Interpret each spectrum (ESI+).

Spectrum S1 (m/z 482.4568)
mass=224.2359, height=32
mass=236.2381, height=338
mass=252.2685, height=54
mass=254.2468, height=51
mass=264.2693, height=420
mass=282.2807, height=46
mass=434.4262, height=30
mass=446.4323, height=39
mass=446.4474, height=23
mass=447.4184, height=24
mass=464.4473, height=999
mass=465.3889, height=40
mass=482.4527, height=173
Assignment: [M+H]+ of Cer 30:1;O2, C30H59NO3 (rule-based lipid annotation). Sum composition; the individual chains are not resolved. It comes off at 329 s.
Fragment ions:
  482.4527 C30H60NO3+ precursor
  464.4473 C30H58NO2+ (loss of H2O)
  282.2807 C18H36NO+
  264.2693 C18H34N+
  254.2468 C16H32NO+
  252.2685 C17H34N+
  236.2381 C16H30N+

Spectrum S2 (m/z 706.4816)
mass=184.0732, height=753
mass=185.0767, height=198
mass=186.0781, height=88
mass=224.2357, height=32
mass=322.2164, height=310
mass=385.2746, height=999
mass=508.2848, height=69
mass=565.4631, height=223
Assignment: Ion formula C40H69NO7P+; adduct and structure open. Likely class: Glycerophospholipids. Confidence 0.96. It comes off at 334 s.
Fragment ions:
  565.4631 C38H61O3+ (loss of C2H8NO4P)
  508.2848 C27H43NO6P+ (loss of C13H26O)
  385.2746 C25H37O3+
  184.0732 C5H15NO4P+

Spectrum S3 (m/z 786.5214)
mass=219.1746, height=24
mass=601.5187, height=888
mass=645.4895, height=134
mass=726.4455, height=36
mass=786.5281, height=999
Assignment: Ion formula C42H77NO10P+; adduct and structure open. Likely class: Glycerophospholipids. Confidence 1.00. It comes off at 337 s.
Fragment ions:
  786.5281 C42H77NO10P+ precursor
  601.5187 C39H69O4+ (loss of C3H8NO6P)

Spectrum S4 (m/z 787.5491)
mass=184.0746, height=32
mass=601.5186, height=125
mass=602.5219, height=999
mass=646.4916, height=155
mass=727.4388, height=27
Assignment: No confident match or formula. It comes off at 338 s.

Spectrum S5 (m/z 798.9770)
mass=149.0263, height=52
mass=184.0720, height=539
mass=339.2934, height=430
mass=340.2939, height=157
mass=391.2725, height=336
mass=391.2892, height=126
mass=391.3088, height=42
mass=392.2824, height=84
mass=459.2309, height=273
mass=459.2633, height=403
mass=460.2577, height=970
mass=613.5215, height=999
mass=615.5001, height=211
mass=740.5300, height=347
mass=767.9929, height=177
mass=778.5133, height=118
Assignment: No confident match or formula. It comes off at 343 s.

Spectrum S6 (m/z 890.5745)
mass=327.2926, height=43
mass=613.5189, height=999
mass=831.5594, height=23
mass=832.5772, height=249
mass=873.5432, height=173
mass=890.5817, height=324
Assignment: Ion formula C46H85NO13P+; adduct and structure open. Likely class: Glycerophospholipids. Confidence 0.99. It comes off at 344 s.
Fragment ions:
  890.5817 C46H85NO13P+ precursor
  873.5432 C46H82O13P+ (loss of NH3)
  613.5189 C40H69O4+

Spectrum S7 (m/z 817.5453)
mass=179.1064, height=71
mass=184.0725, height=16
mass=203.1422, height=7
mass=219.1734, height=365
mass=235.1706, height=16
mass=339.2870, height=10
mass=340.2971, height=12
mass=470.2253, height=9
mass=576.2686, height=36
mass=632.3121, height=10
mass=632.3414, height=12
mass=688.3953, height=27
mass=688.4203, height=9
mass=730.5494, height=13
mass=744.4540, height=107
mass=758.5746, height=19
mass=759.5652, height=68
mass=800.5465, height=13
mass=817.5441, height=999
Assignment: Ion formula C48H73N4O7+; adduct and structure open. Likely class: Benzene and substituted derivatives. Confidence 0.94. It comes off at 345 s.
Fragment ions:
  817.5441 C48H73N4O7+ precursor
  744.4540 C44H62N3O7+ (loss of C4H11N)
  688.3953 C40H54N3O7+ (loss of C8H19N)
  576.2686 C32H38N3O7+
  235.1706 C15H23O2+
  219.1734 C15H23O+
  184.0725 C7H10N3O3+
  179.1064 C11H15O2+
Possible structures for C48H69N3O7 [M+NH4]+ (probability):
  CC(C)(C)c1cc(Cn2c(=O)n(Cc3cc(C(C)(C)C)c(O)c(C(C)(C)C)c3)c(=O)n(Cc3cc(C(C)(C)C)c(O)c(C(C)(C)CO)c3)c2=O)cc(C(C)(C)C)c1O (in silico), p=8%
  CC(C)(C)c1cc(Cn2c(=O)n(Cc3cc(C(C)(C)C)c(O)c(C(C)(C)C)c3)c(=O)n(Cc3cc(C(C)(C)C)c(O)c(C(C)(C)C)c3O)c2=O)cc(C(C)(C)C)c1O (in silico), p=6%
  none of these, p=86%

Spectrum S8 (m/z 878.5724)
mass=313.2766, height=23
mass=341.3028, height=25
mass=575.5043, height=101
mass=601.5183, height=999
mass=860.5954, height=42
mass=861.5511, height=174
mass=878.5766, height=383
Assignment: Lipid: PI 36:3 (C45H81O13P, [M+NH4]+). Only the total of carbons and double bonds is known. It comes off at 351 s.
Fragment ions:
  878.5766 C45H85NO13P+ precursor
  861.5511 C45H82O13P+ (loss of NH3)
  601.5183 C39H69O4+
  575.5043 C37H67O4+

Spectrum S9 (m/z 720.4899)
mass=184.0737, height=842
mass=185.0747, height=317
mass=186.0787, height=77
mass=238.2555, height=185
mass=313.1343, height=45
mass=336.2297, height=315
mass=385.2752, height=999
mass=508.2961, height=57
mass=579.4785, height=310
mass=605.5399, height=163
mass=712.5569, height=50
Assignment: Ion formula C41H71NO7P+; adduct and structure open. Likely class: Glycerophospholipids. Confidence 0.99. It comes off at 355 s.
Fragment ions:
  605.5399 C38H71NO4+•
  579.4785 C39H63O3+ (loss of C2H8NO4P)
  385.2752 C25H37O3+
  184.0737 C5H15NO4P+

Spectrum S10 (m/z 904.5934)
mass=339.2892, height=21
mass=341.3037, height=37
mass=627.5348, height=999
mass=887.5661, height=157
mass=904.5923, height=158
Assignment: C47H87NO13P+; most likely C47H83O13P as [M+NH4]+. No structure assigned. Likely class: Glycerophospholipids. Confidence 1.00. It comes off at 356 s.
Fragment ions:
  904.5923 C47H87NO13P+ precursor
  887.5661 C47H84O13P+ (loss of NH3)
  627.5348 C41H71O4+

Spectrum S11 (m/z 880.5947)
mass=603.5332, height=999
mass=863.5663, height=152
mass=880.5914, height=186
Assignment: C45H87NO13P+; most likely C45H83O13P as [M+NH4]+. No structure assigned. Likely class: Glycerophospholipids. Confidence 1.00. It comes off at 359 s.
Fragment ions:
  880.5914 C45H87NO13P+ precursor
  863.5663 C45H84O13P+ (loss of NH3)
  603.5332 C39H71O4+

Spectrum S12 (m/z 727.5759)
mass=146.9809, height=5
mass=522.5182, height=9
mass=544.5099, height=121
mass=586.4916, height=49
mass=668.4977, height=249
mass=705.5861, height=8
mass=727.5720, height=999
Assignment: Unknown. It comes off at 365 s.

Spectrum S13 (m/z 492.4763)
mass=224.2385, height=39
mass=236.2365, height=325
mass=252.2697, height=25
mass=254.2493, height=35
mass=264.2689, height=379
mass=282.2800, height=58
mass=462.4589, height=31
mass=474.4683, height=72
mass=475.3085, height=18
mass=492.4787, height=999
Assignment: Ion formula C32H62NO2+; adduct and structure open. Likely class: Sphingolipids. Confidence 1.00. It comes off at 372 s.
Fragment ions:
  492.4787 C32H62NO2+ precursor
  474.4683 C32H60NO+ (loss of H2O)
  282.2800 C18H36NO+
  264.2689 C18H34N+
  254.2493 C16H32NO+
  252.2697 C17H34N+
  236.2365 C16H30N+
  224.2385 C15H30N+

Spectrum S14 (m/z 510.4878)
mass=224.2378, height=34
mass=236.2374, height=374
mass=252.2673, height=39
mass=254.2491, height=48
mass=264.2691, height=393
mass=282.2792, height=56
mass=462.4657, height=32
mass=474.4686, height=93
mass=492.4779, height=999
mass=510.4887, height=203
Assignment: ceramide; Cer 32:1;O2; C32H63NO3; [M+H]+. It comes off at 373 s.
Fragment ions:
  510.4887 C32H64NO3+ precursor
  492.4779 C32H62NO2+ (loss of H2O)
  474.4686 C32H60NO+ (loss of 2 H2O)
  282.2792 C18H36NO+
  264.2691 C18H34N+
  254.2491 C16H32NO+
  236.2374 C16H30N+

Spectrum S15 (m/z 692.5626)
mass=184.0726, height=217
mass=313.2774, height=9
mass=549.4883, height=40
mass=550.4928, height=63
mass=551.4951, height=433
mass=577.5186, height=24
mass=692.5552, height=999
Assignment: Level 3: PC O-30:0 | C38H78NO7P | [M+H]+. Sum composition; the individual chains are not resolved. It comes off at 377 s.
Fragment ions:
  692.5552 C38H79NO7P+ precursor
  577.5186 C37H69O4+ (loss of CH10NO3P)
  550.4928 C31H69NO4P+ (loss of C7H10O3)
  549.4883 C35H65O4+ (loss of C3H14NO3P)
  184.0726 C5H15NO4P+

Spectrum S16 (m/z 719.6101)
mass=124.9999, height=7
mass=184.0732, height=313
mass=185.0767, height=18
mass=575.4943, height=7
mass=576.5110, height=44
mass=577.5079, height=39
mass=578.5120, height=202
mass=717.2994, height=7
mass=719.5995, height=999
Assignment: [M+H]+ of SM 35:0;O2, C40H83N2O6P (rule-based lipid annotation). It comes off at 385 s.
Fragment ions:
  719.5995 C40H84N2O6P+ precursor
  576.5110 C33H71NO4P+ (loss of C7H13NO2)
  184.0732 C5H15NO4P+

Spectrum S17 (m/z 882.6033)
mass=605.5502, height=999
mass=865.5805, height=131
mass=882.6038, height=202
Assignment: C45H89NO13P+; most likely C45H85O13P as [M+NH4]+. No structure assigned. Likely class: Glycerophospholipids. Confidence 1.00. It comes off at 386 s.
Fragment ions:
  882.6038 C45H89NO13P+ precursor
  865.5805 C45H86O13P+ (loss of NH3)
  605.5502 C39H73O4+

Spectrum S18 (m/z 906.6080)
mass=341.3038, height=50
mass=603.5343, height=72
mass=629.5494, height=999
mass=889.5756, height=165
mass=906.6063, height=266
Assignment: PI 38:3, C47H85O13P, [M+NH4]+; phosphatidylinositol by its class-specific fragments. It comes off at 387 s.
Fragment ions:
  906.6063 C47H89NO13P+ precursor
  889.5756 C47H86O13P+ (loss of NH3)
  629.5494 C41H73O4+
  603.5343 C39H71O4+
  341.3038 C21H41O3+

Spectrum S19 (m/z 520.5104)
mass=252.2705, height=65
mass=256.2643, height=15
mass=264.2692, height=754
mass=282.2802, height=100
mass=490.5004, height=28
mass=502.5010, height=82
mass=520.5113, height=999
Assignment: Ion formula C34H66NO2+; adduct and structure open. Likely class: Sphingolipids. Confidence 1.00. It comes off at 408 s.
Fragment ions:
  520.5113 C34H66NO2+ precursor
  502.5010 C34H64NO+ (loss of H2O)
  282.2802 C18H36NO+
  264.2692 C18H34N+
  252.2705 C17H34N+

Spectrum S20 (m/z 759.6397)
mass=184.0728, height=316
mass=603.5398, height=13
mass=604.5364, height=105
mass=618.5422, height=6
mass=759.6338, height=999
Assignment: C43H88N2O6P+; most likely C43H87N2O6P as [M+H]+. No structure assigned. Likely class: Sphingolipids. Confidence 0.97. It comes off at 412 s.
Fragment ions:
  759.6338 C43H88N2O6P+ precursor
  184.0728 C5H15NO4P+

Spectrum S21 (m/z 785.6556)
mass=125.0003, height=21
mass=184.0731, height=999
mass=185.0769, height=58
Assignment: Lipid SM 40:2;O2 (C45H89N2O6P, [M+H]+); chains and positions are not fixed. Confidence 0.92. It comes off at 416 s.
Fragment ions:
  184.0731 C5H15NO4P+

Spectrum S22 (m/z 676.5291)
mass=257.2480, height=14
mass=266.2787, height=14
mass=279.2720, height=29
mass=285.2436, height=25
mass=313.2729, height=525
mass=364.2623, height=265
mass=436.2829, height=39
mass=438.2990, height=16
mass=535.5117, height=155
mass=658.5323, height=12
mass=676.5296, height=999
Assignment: Level 3: C37H74NO7P | [M+H]+ | PE O-32:1 or isomer. Only the total of carbons and double bonds is known. Belongs to ether phosphatidylethanolamine. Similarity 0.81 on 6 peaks. It comes off at 421 s.
Fragment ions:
  676.5296 C37H75NO7P+ precursor
  438.2990 C21H45NO6P+
  313.2729 C19H37O3+
  285.2436 C17H33O3+
  257.2480 C16H33O2+

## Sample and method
Sample origin: Homo sapiens
Sample metadata: dose: 200 µM oleate for 24 h; treatment: BSA-oleate; genotype: PNPLA3 I148M variant overexpression; strain: HuH-7_Lok; medium: delipidated serum DMEM; material: HuH-7_Lok liver cell line cells
Dataset: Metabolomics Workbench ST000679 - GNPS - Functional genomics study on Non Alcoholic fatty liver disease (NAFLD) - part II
Keywords: Metabolomics Workbench, ST000679, MS analysis
Repository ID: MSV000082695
